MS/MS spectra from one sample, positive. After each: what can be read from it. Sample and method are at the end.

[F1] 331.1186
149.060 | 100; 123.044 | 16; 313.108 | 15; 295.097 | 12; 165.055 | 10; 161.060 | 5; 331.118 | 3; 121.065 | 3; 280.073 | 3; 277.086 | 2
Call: Likely formula C18H18O6 ([M+H]+, ion C18H19O6+). Likely class: Furanoid lignans. Estimated probability 0.99. Retention 163 s.
Possible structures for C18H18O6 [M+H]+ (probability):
  0.13 3,4-bis[(3,4-dihydroxyphenyl)methyl]oxolan-2-one, O=C1OCC(Cc2ccc(O)c(O)c2)C1Cc1ccc(O)c(O)c1
  0.06 O=C1OCC(Cc2cc(O)cc(O)c2)C1Cc1cc(O)cc(O)c1 (in silico)
  0.81 other
Peaks:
  123.044 C7H7O2+
  149.060 C9H9O2+ loss of C9H10O4
  161.060 C10H9O2+ loss of C8H10O4
  165.055 C9H9O3+ loss of C9H10O3
  295.097 C18H15O4+ loss of 2 H2O
  313.108 C18H17O5+ loss of H2O
  331.118 C18H19O6+ precursor

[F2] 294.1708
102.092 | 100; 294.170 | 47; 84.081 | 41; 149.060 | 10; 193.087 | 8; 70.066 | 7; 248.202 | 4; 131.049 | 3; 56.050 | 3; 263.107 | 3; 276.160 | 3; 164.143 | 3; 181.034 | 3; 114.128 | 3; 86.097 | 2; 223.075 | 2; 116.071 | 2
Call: Composition C16H24NO4+; not identified further. Estimated probability 1.00. Retention 166 s.
Peaks:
  70.066 C4H8N+
  84.081 C5H10N+
  102.092 C5H12NO+ loss of C11H12O3
  149.060 C9H9O2+ loss of C7H15NO2
  193.087 C11H13O3+ loss of C5H11NO
  294.170 C16H24NO4+ precursor

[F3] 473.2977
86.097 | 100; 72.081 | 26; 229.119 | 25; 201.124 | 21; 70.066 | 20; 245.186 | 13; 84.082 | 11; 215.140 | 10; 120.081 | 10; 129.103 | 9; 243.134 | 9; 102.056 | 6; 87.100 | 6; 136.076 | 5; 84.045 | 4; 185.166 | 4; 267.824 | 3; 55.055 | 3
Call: Likely formula C22H40N4O7 ([M+H]+, ion C22H41N4O7+). Estimated probability 0.97. Retention 166 s.
Peaks:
  70.066 C4H8N+
  72.081 C4H10N+
  84.082 C5H10N+
  86.097 C5H12N+
  102.056 C4H8NO2+
  120.081 C8H10N+
  129.103 C6H13N2O+
  136.076 C8H10NO+
  201.124 C9H17N2O3+
  215.140 C10H19N2O3+
  229.119 C10H17N2O4+
  243.134 C11H19N2O4+
  245.186 C12H25N2O3+

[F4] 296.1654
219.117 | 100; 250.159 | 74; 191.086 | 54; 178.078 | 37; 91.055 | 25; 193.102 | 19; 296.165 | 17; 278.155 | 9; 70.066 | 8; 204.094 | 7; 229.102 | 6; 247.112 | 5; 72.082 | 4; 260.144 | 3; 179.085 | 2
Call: Likely formula C19H21NO2 ([M+H]+, ion C19H22NO2+). Estimated probability 0.99. Retention 168 s.
Possible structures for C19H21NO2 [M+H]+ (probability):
  0.08 CNCCCC1(C(=O)O)c2ccccc2Cc2ccccc21 (in silico)
  0.06 CNCCCC12OC(c3ccccc31)C(O)c1ccccc12
  0.86 other
Peaks:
  70.066 C4H8N+
  72.082 C4H10N+
  91.055 C7H7+
  178.078 C14H10+•
  191.086 C15H11+ loss of C4H11NO2
  193.102 C15H13+ loss of C4H9NO2
  219.117 C17H15+ loss of C2H7NO2
  229.102 C18H13+ loss of CH9NO2
  247.112 C18H15O+ loss of CH7NO
  250.159 C18H20N+ loss of CH2O2
  278.155 C19H20NO+ loss of H2O
  296.165 C19H22NO2+ precursor

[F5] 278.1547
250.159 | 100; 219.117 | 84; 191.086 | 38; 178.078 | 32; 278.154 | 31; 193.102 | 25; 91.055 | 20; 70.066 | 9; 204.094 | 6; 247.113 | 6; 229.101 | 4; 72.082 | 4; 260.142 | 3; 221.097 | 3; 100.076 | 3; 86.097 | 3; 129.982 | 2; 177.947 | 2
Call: Composition C19H20NO+; not identified further. Estimated probability 0.94. Retention 169 s.
Peaks:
  70.066 C4H8N+
  91.055 C7H7+ loss of C12H13NO
  178.078 C14H10+•
  191.086 C15H11+ loss of C4H9NO
  193.102 C15H13+ loss of C4H7NO
  219.117 C17H15+ loss of C2H5NO
  229.101 C18H13+ loss of CH7NO
  247.113 C18H15O+ loss of CH5N
  250.159 C18H20N+ loss of CO
  278.154 C19H20NO+ precursor

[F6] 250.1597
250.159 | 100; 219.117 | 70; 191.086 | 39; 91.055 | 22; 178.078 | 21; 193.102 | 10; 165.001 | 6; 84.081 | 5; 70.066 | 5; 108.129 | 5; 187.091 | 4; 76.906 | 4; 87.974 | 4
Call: Composition C18H20N+; not identified further. Likely class: Anthracenes. Estimated probability 1.00. May be an in-source fragment of F4. Retention 169 s.
Peaks:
  70.066 C4H8N+ loss of C14H12
  84.081 C5H10N+ loss of C13H10
  91.055 C7H7+ loss of C11H13N
  178.078 C14H10+•
  191.086 C15H11+ loss of C3H9N
  193.102 C15H13+ loss of C3H7N
  219.117 C17H15+ loss of CH5N
  250.159 C18H20N+ precursor

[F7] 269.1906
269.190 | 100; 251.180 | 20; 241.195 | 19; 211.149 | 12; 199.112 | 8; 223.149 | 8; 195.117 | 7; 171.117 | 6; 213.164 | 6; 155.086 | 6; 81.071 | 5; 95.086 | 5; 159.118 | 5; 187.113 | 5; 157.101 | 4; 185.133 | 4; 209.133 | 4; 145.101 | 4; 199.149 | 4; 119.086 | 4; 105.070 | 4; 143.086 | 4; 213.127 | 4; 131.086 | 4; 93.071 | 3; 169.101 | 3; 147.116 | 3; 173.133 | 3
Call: Composition C19H25O+; not identified further. Estimated probability 1.00. Retention 175 s.
Peaks:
  81.071 C6H9+ loss of C13H16O
  93.071 C7H9+ loss of C12H16O
  95.086 C7H11+ loss of C12H14O
  105.070 C8H9+ loss of C11H16O
  119.086 C9H11+ loss of C10H14O
  131.086 C10H11+ loss of C9H14O
  143.086 C11H11+ loss of C8H14O
  145.101 C11H13+ loss of C8H12O
  155.086 C12H11+ loss of C7H14O
  157.101 C12H13+ loss of C7H12O
  159.118 C12H15+ loss of C7H10O
  169.101 C13H13+ loss of C6H12O
  171.117 C13H15+ loss of C6H10O
  173.133 C13H17+ loss of C6H8O
  185.133 C14H17+ loss of C5H8O
  195.117 C15H15+ loss of C4H10O
  199.112 C14H15O+ loss of C5H10
  199.149 C15H19+ loss of C4H6O
  209.133 C16H17+ loss of C3H8O
  211.149 C16H19+ loss of C3H6O
  213.127 C15H17O+ loss of C4H8
  213.164 C16H21+ loss of C3H4O
  223.149 C17H19+ loss of C2H6O
  241.195 C18H25+ loss of CO
  251.180 C19H23+ loss of H2O
  269.190 C19H25O+ precursor

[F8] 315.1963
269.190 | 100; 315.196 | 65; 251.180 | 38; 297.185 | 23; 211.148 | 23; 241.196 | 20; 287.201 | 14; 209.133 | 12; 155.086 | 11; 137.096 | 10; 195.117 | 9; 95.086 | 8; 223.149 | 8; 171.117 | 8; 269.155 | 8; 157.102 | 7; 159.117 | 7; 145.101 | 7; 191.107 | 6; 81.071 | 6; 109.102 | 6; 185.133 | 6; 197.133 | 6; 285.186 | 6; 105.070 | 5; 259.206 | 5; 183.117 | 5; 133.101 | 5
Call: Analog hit: 7beta,18-Dihydroxykaurenolide | C=C1CC23CC1CCC2C1(C)CCCC2(CO)C(=O)OC(C21)C3O | [M+H]+ | delta -18.0106 | -H2O. 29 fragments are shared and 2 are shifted. Ion formula C20H27O3+. The scaffold is a hypothesis. Retention 175 s.
Peaks:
  81.071 C6H9+
  95.086 C7H11+
  105.070 C8H9+
  145.101 C11H13+ loss of C9H14O3
  155.086 C12H11+ loss of C8H16O3
  157.102 C12H13+ loss of C8H14O3
  159.117 C12H15+ loss of C8H12O3
  171.117 C13H15+ loss of C7H12O3
  183.117 C14H15+ loss of C6H12O3
  185.133 C14H17+ loss of C6H10O3
  195.117 C15H15+ loss of C5H12O3
  197.133 C15H17+ loss of C5H10O3
  209.133 C16H17+ loss of C4H10O3
  211.148 C16H19+ loss of C4H8O3
  223.149 C17H19+ loss of C3H8O3
  241.196 C18H25+ loss of C2H2O3
  251.180 C19H23+ loss of CH2O2 + H2O
  269.190 C19H25O+ loss of CH2O2
  287.201 C19H27O2+ loss of CO
  297.185 C20H25O2+ loss of H2O
  315.196 C20H27O3+ precursor

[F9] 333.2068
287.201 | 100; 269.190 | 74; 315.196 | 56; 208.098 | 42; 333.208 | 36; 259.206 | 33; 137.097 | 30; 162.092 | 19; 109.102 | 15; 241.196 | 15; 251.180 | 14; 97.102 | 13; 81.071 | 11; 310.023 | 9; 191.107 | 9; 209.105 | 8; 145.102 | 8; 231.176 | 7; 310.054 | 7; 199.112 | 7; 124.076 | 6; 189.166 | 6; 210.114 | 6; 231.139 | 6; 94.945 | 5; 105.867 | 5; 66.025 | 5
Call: Likely formula C20H28O4 ([M+H]+, ion C20H29O4+). Estimated probability 0.81. Retention 176 s.
Possible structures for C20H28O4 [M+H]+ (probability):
  0.11 pinusolidic acid, C=C1CCC2C(C)(C(=O)O)CCCC2(C)C1CCC1=CCOC1=O
  0.07 Gibberellin A12, C=C1CC23CC1CCC2C1(C)CCCC(C)(C(=O)O)C1C3C(=O)O
  0.03 CC1CCC2C3(C)CCCC2(OC3=O)C1(C)CCC1=CC(=O)OC1
  0.79 other
Peaks:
  81.071 C6H9+
  97.102 C7H13+
  109.102 C8H13+
  137.097 C9H13O+ loss of C11H16O3
  145.102 C11H13+ loss of C9H16O4
  191.107 C12H15O2+ loss of C8H14O2
  199.112 C14H15O+ loss of C6H14O3
  231.139 C15H19O2+ loss of C5H10O2
  231.176 C16H23O+ loss of C4H6O3
  241.196 C18H25+ loss of C2H4O4
  251.180 C19H23+ loss of CH6O4
  259.206 C18H27O+ loss of C2H2O3
  269.190 C19H25O+ loss of CH2O2 + H2O
  287.201 C19H27O2+ loss of CH2O2
  315.196 C20H27O3+ loss of H2O
  333.208 C20H29O4+ precursor

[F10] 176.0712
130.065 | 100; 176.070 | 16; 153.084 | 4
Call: Likely formula C10H9NO2 ([M+H]+, ion C10H10NO2+). Estimated probability 0.97. Retention 176 s.
Possible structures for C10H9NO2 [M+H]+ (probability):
  0.27 Indole-3-acetic acid, O=C(O)Cc1c[nH]c2ccccc12
  0.73 other
Peaks:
  130.065 C9H8N+ loss of CH2O2
  176.070 C10H10NO2+ precursor

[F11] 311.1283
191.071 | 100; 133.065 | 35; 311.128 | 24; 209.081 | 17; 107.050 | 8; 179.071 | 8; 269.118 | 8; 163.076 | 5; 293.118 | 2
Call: Composition C19H19O4+; not identified further. Estimated probability 0.99. Retention 189 s.
Peaks:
  107.050 C7H7O+
  133.065 C9H9O+ loss of C10H10O3
  163.076 C10H11O2+ loss of C9H8O2
  179.071 C10H11O3+ loss of C9H8O
  191.071 C11H11O3+ loss of C8H8O
  209.081 C11H13O4+ loss of C8H6
  269.118 C17H17O3+ loss of C2H2O
  311.128 C19H19O4+ precursor

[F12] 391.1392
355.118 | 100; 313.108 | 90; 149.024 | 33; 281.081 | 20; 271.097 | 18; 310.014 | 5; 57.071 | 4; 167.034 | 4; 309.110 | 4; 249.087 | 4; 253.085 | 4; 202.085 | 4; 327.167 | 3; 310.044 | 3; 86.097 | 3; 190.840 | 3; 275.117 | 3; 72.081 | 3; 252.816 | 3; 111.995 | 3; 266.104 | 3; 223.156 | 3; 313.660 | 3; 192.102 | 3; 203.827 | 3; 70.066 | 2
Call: Likely formula C20H22O8 ([M+H]+, ion C20H23O8+). Estimated probability 0.93. Retention 193 s.
Peaks:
  57.071 C4H9+
  149.024 C8H5O3+
  271.097 C16H15O4+ loss of C4H8O4
  281.081 C17H13O4+ loss of C3H10O4
  313.108 C18H17O5+ loss of C2H6O3
  355.118 C20H19O6+ loss of 2 H2O

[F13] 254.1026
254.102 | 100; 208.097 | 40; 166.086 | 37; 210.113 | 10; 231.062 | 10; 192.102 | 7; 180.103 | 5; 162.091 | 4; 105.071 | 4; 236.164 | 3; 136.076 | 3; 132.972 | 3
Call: Likely formula C12H15NO5 ([M+H]+, ion C12H16NO5+). Likely class: Carboxylic acids and derivatives. Estimated probability 0.93. Retention 196 s.
Peaks:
  105.071 C8H9+ loss of C4H7NO5
  136.076 C8H10NO+ loss of C4H6O4
  162.091 C10H12NO+ loss of C2H4O4
  166.086 C9H12NO2+ loss of C3H4O3
  180.103 C10H14NO2+ loss of C2H2O3
  192.102 C11H14NO2+ loss of CH2O3
  208.097 C11H14NO3+ loss of CH2O2
  210.113 C11H16NO3+ loss of CO2
  254.102 C12H16NO5+ precursor

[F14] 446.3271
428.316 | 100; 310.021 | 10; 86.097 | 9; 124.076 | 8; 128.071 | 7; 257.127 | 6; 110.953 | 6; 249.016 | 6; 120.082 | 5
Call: Composition C27H44NO4+; not identified further. Estimated probability 0.98. Retention 197 s.
Peaks:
  86.097 C5H12N+
  120.082 C8H10N+
  124.076 C7H10NO+
  128.071 C6H10NO2+
  428.316 C27H42NO3+ loss of H2O

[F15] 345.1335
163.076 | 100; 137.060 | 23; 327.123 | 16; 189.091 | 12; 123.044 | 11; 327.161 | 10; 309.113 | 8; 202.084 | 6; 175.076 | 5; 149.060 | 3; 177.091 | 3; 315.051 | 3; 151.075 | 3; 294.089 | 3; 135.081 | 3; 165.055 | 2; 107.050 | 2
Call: Likely formula C19H20O6 ([M+H]+, ion C19H21O6+). Estimated probability 0.82. Retention 198 s.
Peaks:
  123.044 C7H7O2+
  137.060 C8H9O2+
  163.076 C10H11O2+ loss of C9H10O4
  175.076 C11H11O2+ loss of C8H10O4
  189.091 C12H13O2+ loss of C7H8O4
  309.113 C19H17O4+ loss of 2 H2O
  327.123 C19H19O5+ loss of H2O

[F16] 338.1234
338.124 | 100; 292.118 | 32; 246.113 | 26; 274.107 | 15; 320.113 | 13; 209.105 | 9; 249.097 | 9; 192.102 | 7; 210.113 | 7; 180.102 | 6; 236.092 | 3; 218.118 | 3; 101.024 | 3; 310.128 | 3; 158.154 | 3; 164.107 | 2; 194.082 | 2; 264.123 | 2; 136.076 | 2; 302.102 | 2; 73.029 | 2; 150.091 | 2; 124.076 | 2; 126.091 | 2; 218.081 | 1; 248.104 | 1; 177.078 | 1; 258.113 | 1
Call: Likely formula C16H19NO7 ([M+H]+, ion C16H20NO7+). Estimated probability 0.90. Retention 208 s.
Peaks:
  73.029 C3H5O2+
  101.024 C4H5O3+
  124.076 C7H10NO+
  126.091 C7H12NO+
  136.076 C8H10NO+
  150.091 C9H12NO+ loss of C7H8O6
  164.107 C10H14NO+ loss of C6H6O6
  180.102 C10H14NO2+ loss of C6H6O5
  192.102 C11H14NO2+ loss of C5H6O5
  194.082 C10H12NO3+ loss of C6H8O4
  209.105 C11H15NO3+•
  210.113 C11H16NO3+ loss of C5H4O4
  218.081 C12H12NO3+ loss of C4H8O4
  218.118 C13H16NO2+ loss of C3H4O5
  236.092 C12H14NO4+ loss of C4H6O3
  246.113 C14H16NO3+ loss of C2H4O4
  249.097 C10H17O7+ loss of C6H3N
  264.123 C14H18NO4+ loss of C2H2O3
  274.107 C15H16NO4+ loss of CH2O2 + H2O
  292.118 C15H18NO5+ loss of CH2O2
  302.102 C16H16NO5+ loss of 2 H2O
  310.128 C15H20NO6+ loss of CO
  320.113 C16H18NO6+ loss of H2O
  338.124 C16H20NO7+ precursor

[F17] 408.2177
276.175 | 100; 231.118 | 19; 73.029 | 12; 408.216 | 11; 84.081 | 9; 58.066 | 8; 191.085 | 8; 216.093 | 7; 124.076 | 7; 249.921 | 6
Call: The ion is best explained as C25H30NO4+. Retention 213 s.
Peaks:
  58.066 C3H8N+
  73.029 C3H5O2+
  84.081 C5H10N+
  124.076 C7H10NO+
  231.118 C18H15+ loss of C7H15NO4
  276.175 C20H22N+ loss of C5H8O4
  408.216 C25H30NO4+ precursor

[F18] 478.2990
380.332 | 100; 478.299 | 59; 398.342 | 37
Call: Composition C27H44NO4S+; not identified further. Estimated probability 0.97. Retention 219 s.
Peaks:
  380.332 C27H42N+ loss of H2O4S
  398.342 C27H44NO+ loss of SO3
  478.299 C27H44NO4S+ precursor

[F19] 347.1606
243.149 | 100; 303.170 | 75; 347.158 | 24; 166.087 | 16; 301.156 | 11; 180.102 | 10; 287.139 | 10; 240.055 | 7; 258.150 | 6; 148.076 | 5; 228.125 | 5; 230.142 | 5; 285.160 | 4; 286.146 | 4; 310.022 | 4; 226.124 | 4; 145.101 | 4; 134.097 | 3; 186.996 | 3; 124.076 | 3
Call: Ion formula probably C18H23N2O5+. Estimated probability 0.78. Retention 221 s.
Peaks:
  148.076 C9H10NO+ loss of C9H13NO4
  166.087 C9H12NO2+ loss of C9H11NO3
  180.102 C10H14NO2+ loss of C8H9NO3
  243.149 C15H19N2O+ loss of C3H4O4
  258.150 C16H20NO2+ loss of C2H3NO3
  285.160 C17H21N2O2+ loss of CH2O3
  286.146 C17H20NO3+ loss of CH3NO2
  287.139 C16H19N2O3+ loss of C2H4O2
  301.156 C17H21N2O3+ loss of CH2O2
  303.170 C17H23N2O3+ loss of CO2
  347.158 C18H23N2O5+ precursor

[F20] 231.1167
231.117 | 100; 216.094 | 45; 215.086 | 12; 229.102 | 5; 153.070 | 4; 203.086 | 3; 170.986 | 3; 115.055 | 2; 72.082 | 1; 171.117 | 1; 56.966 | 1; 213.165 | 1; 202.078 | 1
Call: Composition C18H15+; not identified further. May be an in-source fragment. Estimated probability 1.00. Retention 222 s.
Peaks:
  115.055 C9H7+ loss of C9H8
  153.070 C12H9+ loss of C6H6
  203.086 C16H11+ loss of C2H4
  215.086 C17H11+ loss of CH4
  216.094 C17H12+•
  231.117 C18H15+ precursor

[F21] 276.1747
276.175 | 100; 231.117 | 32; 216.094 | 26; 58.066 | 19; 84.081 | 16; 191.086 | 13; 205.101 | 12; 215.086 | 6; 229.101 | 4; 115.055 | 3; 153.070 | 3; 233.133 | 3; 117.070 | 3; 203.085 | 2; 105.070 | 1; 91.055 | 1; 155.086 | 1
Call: [M+H]+ of cyclobenzaprine (C20H21N); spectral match. c12ccccc1C=Cc1ccccc1C2=CCCN(C)C. Retention 223 s.
Peaks:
  58.066 C3H8N+ dimethyliminium
  84.081 C5H10N+ loss of C15H12
  91.055 C7H7+ benzyl/tropylium
  105.070 C8H9+ loss of C12H13N
  115.055 C9H7+ loss of C11H15N
  117.070 C9H9+ loss of C11H13N
  153.070 C12H9+ loss of C8H13N
  155.086 C12H11+ loss of C8H11N
  191.086 C15H11+ loss of C5H11N
  203.085 C16H11+ from *C=C1c2ccccc2C=Cc2ccccc21
  205.101 C16H13+ from *C=C1c2ccccc2C=Cc2ccccc21
  216.094 C17H12+•
  231.117 C18H15+ loss of C2H7N
  233.133 C18H17+ loss of C2H5N
  276.175 C20H22N+ precursor

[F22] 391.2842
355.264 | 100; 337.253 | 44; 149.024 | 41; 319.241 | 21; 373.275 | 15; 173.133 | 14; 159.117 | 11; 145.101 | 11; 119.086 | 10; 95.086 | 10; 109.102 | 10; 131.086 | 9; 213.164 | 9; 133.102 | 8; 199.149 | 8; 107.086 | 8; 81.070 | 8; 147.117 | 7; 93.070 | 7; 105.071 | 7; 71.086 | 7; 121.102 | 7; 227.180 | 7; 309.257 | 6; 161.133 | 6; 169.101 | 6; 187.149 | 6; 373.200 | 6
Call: Composition C24H39O4+; not identified further. Estimated probability 1.00. Retention 224 s.
Peaks:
  71.086 C5H11+
  81.070 C6H9+
  93.070 C7H9+
  95.086 C7H11+
  105.071 C8H9+
  107.086 C8H11+
  109.102 C8H13+
  119.086 C9H11+
  121.102 C9H13+
  131.086 C10H11+
  133.102 C10H13+
  145.101 C11H13+
  147.117 C11H15+
  149.024 C8H5O3+
  159.117 C12H15+
  161.133 C12H17+
  169.101 C13H13+
  173.133 C13H17+
  187.149 C14H19+
  199.149 C15H19+ loss of C9H20O4
  213.164 C16H21+ loss of C8H18O4
  227.180 C17H23+ loss of C7H16O4
  309.257 C23H33+ loss of CH6O4
  337.253 C24H33O+ loss of 3 H2O
  355.264 C24H35O2+ loss of 2 H2O
  373.275 C24H37O3+ loss of H2O

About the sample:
Species: Homo sapiens
Acquired on: Q Exactive
Study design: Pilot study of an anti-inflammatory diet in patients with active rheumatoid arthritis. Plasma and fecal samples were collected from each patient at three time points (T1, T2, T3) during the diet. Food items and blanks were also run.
Sample: treatment: anti-inflammatory diet; material: feces; method: C18 reverse phase, ESI positive, Q Exactive; clinical group: rheumatoid arthritis; time: visit T1; extract: methanol-water (1:1)
Study: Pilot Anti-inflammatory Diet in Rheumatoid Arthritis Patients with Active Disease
